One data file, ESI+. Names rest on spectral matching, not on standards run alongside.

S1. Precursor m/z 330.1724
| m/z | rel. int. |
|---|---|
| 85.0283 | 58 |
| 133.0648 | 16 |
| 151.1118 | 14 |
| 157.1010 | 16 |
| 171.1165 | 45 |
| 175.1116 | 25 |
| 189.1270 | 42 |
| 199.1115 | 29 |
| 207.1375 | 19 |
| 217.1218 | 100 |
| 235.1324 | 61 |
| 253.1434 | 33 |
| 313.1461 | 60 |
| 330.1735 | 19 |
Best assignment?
Ion formula probably C16H28NO4S+. Elutes at 11.1 min.
Fragment ions: m/z 330.1735 C16H28NO4S+ (precursor); m/z 313.1461 C16H25O4S+ (loss of NH3); m/z 253.1434 C14H21O4+ (loss of C2H7NS); m/z 235.1324 C14H19O3+ (loss of C2H9NOS); m/z 217.1218 C14H17O2+ (loss of C2H11NO2S); m/z 207.1375 C13H19O2+ (loss of C3H9NO2S); m/z 199.1115 C14H15O+ (loss of C2H13NO3S); m/z 189.1270 C13H17O+ (loss of C3H11NO3S); m/z 175.1116 C12H15O+ (loss of C4H13NO3S); m/z 171.1165 C13H15+ (loss of C3H13NO4S); m/z 157.1010 C12H13+ (loss of C4H15NO4S); m/z 151.1118 C10H15O+ (loss of C6H13NO3S); m/z 133.0648 C9H9O+ (loss of C7H19NO3S); m/z 85.0283 C4H5O2+

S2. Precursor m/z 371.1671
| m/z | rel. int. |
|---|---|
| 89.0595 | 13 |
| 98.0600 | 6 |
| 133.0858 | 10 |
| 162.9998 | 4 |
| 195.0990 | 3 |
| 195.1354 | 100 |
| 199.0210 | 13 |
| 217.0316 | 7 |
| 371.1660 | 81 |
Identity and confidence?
Ion C16H28NaO8+, likely [M+Na]+ of C16H28O8; structure open. Elutes at 11.1 min.
Fragment ions: m/z 371.1660 C16H28NaO8+ (precursor); m/z 217.0316 C6H10NaO7+ (loss of C10H18O); m/z 199.0210 C6H8NaO6+ (loss of C10H20O2); m/z 195.1354 C10H20NaO2+ (loss of C6H8O6); m/z 133.0858 C6H13O3+; m/z 89.0595 C4H9O2+

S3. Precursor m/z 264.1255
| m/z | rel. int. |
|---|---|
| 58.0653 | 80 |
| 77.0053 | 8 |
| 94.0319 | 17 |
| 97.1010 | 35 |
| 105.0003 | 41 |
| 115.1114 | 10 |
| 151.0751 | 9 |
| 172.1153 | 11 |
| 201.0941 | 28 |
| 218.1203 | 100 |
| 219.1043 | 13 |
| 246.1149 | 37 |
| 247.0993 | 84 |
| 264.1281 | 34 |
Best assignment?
Ion C11H22NO4S+, likely [M+H]+ of C11H21NO4S; structure open. Likely class: Carboxylic acids and derivatives. Elutes at 10.9 min.
Possible structures for C11H21NO4S [M+H]+ (probability): CCCCCCC(SCC(N)C(=O)O)C(=O)O (in silico) 0.18; none of these 0.82
Fragment ions: m/z 264.1281 C11H22NO4S+ (precursor); m/z 247.0993 C11H19O4S+ (loss of NH3); m/z 246.1149 C11H20NO3S+ (loss of H2O); m/z 219.1043 C10H19O3S+ (loss of CH3NO); m/z 218.1203 C10H20NO2S+ (loss of CH2O2); m/z 201.0941 C10H17O2S+ (loss of CH5NO2); m/z 172.1153 C9H18NS+ (loss of C2H4O4); m/z 151.0751 C9H11O2+ (loss of C2H11NO2S); m/z 115.1114 C7H15O+ (loss of C4H7NO3S); m/z 105.0003 C3H5O2S+ (loss of C8H17NO2); m/z 97.1010 C7H13+ (loss of C4H9NO4S); m/z 94.0319 C2H8NOS+ (loss of C9H14O3); m/z 77.0053 C2H5OS+ (loss of C9H17NO3); m/z 58.0653 C3H8N+

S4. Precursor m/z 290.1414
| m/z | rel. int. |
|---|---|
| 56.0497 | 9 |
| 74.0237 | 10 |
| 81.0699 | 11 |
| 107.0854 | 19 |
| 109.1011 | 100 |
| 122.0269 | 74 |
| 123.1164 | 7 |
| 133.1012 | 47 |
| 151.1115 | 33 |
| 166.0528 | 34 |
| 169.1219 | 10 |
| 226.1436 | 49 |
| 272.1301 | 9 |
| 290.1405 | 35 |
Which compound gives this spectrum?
Ion C13H24NO4S+, likely [M+H]+ of C13H23NO4S; structure open. Likely class: Carboxylic acids and derivatives. Elutes at 11.2 min.
Fragment ions: m/z 290.1405 C13H24NO4S+ (precursor); m/z 272.1301 C13H22NO3S+ (loss of H2O); m/z 226.1436 C12H20NO3+ (loss of CH4OS); m/z 169.1219 C10H17O2+ (loss of C3H7NO2S); m/z 166.0528 C5H12NO3S+ (loss of C8H12O); m/z 151.1115 C10H15O+ (loss of C3H9NO3S); m/z 133.1012 C10H13+ (loss of C3H11NO4S); m/z 123.1164 C9H15+ (loss of C4H9NO4S); m/z 122.0269 C3H8NO2S+ (loss of C10H16O2); m/z 109.1011 C8H13+ (loss of C5H11NO4S); m/z 107.0854 C8H11+ (loss of C5H13NO4S); m/z 81.0699 C6H9+; m/z 74.0237 C2H4NO2+; m/z 56.0497 C3H6N+

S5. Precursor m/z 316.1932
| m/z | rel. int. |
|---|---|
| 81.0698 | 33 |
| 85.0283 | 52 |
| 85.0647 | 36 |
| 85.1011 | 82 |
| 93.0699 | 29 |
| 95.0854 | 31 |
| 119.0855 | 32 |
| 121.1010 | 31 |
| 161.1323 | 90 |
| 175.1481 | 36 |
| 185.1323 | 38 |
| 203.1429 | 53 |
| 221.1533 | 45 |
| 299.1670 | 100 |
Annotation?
Ion formula probably C16H30NO3S+. Elutes at 11.2 min.
Fragment ions: m/z 299.1670 C16H27O3S+ (loss of NH3); m/z 221.1533 C14H21O2+ (loss of C2H9NOS); m/z 203.1429 C14H19O+ (loss of C2H11NO2S); m/z 185.1323 C14H17+ (loss of C2H13NO3S); m/z 175.1481 C13H19+ (loss of C3H11NO3S); m/z 161.1323 C12H17+ (loss of C4H13NO3S); m/z 121.1010 C9H13+ (loss of C7H17NO3S); m/z 119.0855 C9H11+ (loss of C7H19NO3S); m/z 95.0854 C7H11+; m/z 93.0699 C7H9+; m/z 85.1011 C6H13+; m/z 85.0647 C5H9O+; m/z 85.0283 C4H5O2+; m/z 81.0698 C6H9+

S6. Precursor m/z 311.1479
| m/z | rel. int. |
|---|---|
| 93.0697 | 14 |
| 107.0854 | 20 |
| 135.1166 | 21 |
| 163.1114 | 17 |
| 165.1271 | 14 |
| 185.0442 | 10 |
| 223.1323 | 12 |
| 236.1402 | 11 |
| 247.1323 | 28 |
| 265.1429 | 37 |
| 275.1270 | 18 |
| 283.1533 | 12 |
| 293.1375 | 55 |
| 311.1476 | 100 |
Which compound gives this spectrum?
Ion formula C16H23O6+; adduct and structure open. Elutes at 10.9 min.
Fragment ions: m/z 311.1476 C16H23O6+ (precursor); m/z 293.1375 C16H21O5+ (loss of H2O); m/z 283.1533 C15H23O5+ (loss of CO); m/z 275.1270 C16H19O4+ (loss of 2 H2O); m/z 265.1429 C15H21O4+ (loss of CH2O2); m/z 247.1323 C15H19O3+ (loss of CH2O2 + H2O); m/z 236.1402 C14H20O3+•; m/z 223.1323 C13H19O3+ (loss of C3H4O3); m/z 185.0442 C8H9O5+ (loss of C8H14O); m/z 165.1271 C11H17O+ (loss of C5H6O5); m/z 163.1114 C11H15O+ (loss of C5H8O5); m/z 135.1166 C10H15+ (loss of C6H8O6); m/z 107.0854 C8H11+; m/z 93.0697 C7H9+

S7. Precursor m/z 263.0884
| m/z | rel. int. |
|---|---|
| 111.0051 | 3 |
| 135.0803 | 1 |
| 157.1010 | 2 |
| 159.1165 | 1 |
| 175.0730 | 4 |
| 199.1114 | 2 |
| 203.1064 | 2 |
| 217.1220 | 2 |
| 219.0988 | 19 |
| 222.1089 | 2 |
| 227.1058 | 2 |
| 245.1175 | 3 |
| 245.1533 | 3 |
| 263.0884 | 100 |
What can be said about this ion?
Ion formula C12H16NaO5+; adduct and structure open. Elutes at 10.9 min.
Fragment ions: m/z 263.0884 C12H16NaO5+ (precursor); m/z 219.0988 C11H16NaO3+ (loss of CO2); m/z 175.0730 C9H12NaO2+ (loss of C3H4O3); m/z 135.0803 C9H11O+ (loss of C3H5NaO4); m/z 111.0051 C3H4NaO3+ (loss of C9H12O2)

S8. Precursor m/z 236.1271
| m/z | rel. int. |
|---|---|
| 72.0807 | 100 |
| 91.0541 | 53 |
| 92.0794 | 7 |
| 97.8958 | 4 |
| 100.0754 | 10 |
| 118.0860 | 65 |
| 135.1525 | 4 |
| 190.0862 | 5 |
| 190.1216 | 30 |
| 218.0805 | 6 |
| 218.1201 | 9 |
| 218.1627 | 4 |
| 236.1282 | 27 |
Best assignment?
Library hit: CC(C)C(NC(=O)Cc1ccccc1)C(=O)O; C13H17NO3; [M+H]+. Elutes at 11.0 min.
Fragment ions: m/z 236.1282 C13H18NO3+ (precursor); m/z 190.1216 C12H16NO+ (loss of CH2O2); m/z 118.0860 C5H12NO2+ (*NC(C(=O)O)C(C)C); m/z 91.0541 C7H7+ benzyl/tropylium; m/z 72.0807 C4H10N+ valine immonium

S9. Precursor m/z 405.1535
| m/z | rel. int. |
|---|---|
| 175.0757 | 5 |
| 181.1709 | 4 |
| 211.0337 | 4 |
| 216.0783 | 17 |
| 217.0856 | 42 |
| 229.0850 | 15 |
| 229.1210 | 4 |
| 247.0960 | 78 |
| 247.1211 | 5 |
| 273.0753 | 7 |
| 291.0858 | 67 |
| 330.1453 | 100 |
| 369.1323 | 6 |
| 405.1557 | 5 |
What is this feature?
Ion formula C21H25O8+; adduct and structure open. Elutes at 11.1 min.
Fragment ions: m/z 405.1557 C21H25O8+ (precursor); m/z 369.1323 C21H21O6+ (loss of 2 H2O); m/z 330.1453 C19H22O5+•; m/z 291.0858 C15H15O6+ (loss of C6H10O2); m/z 273.0753 C15H13O5+ (loss of C6H12O3); m/z 247.0960 C14H15O4+ (loss of C7H10O4); m/z 229.0850 C14H13O3+ (loss of C7H12O5); m/z 217.0856 C13H13O3+ (loss of C8H12O5); m/z 216.0783 C13H12O3+•; m/z 175.0757 C11H11O2+

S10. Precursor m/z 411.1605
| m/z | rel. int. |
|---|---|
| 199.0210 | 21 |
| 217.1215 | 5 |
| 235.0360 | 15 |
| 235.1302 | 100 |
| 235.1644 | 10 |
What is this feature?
Ion C18H28NaO9+, likely [M+Na]+ of C18H28O9; structure open. Elutes at 11.1 min.
Fragment ions: m/z 235.1302 C12H20NaO3+ (loss of C6H8O6); m/z 217.1215 C14H17O2+ (loss of C4H11NaO7); m/z 199.0210 C6H8NaO6+

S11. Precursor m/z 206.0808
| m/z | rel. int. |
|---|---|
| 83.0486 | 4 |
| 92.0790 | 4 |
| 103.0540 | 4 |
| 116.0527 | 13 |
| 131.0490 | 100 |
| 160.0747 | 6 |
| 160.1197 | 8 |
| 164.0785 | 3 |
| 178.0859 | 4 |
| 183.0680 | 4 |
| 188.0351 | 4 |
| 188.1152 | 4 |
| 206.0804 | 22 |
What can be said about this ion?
Ion formula C11H12NO3+; adduct and structure open. Elutes at 11.1 min.
Fragment ions: m/z 206.0804 C11H12NO3+ (precursor); m/z 178.0859 C10H12NO2+ (loss of CO); m/z 160.0747 C10H10NO+ (loss of CH2O2); m/z 131.0490 C9H7O+ (loss of C2H5NO2); m/z 103.0540 C8H7+ (loss of C3H5NO3); m/z 83.0486 C5H7O+ (loss of C6H5NO2)

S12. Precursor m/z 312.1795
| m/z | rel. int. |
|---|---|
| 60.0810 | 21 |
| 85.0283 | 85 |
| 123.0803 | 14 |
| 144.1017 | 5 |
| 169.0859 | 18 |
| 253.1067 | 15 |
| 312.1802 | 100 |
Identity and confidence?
Ion formula probably C16H26NO5+. Elutes at 11.1 min.
Fragment ions: m/z 312.1802 C16H26NO5+ (precursor); m/z 253.1067 C13H17O5+ (loss of C3H9N); m/z 169.0859 C9H13O3+ (loss of C7H13NO2); m/z 144.1017 C7H14NO2+ (loss of C9H12O3); m/z 123.0803 C8H11O+ (loss of C8H15NO4); m/z 85.0283 C4H5O2+; m/z 60.0810 C3H10N+

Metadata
Sample origin: Homo sapiens
Method: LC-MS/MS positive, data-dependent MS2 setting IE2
Treatment: nonsmokers
Material: urine
Title: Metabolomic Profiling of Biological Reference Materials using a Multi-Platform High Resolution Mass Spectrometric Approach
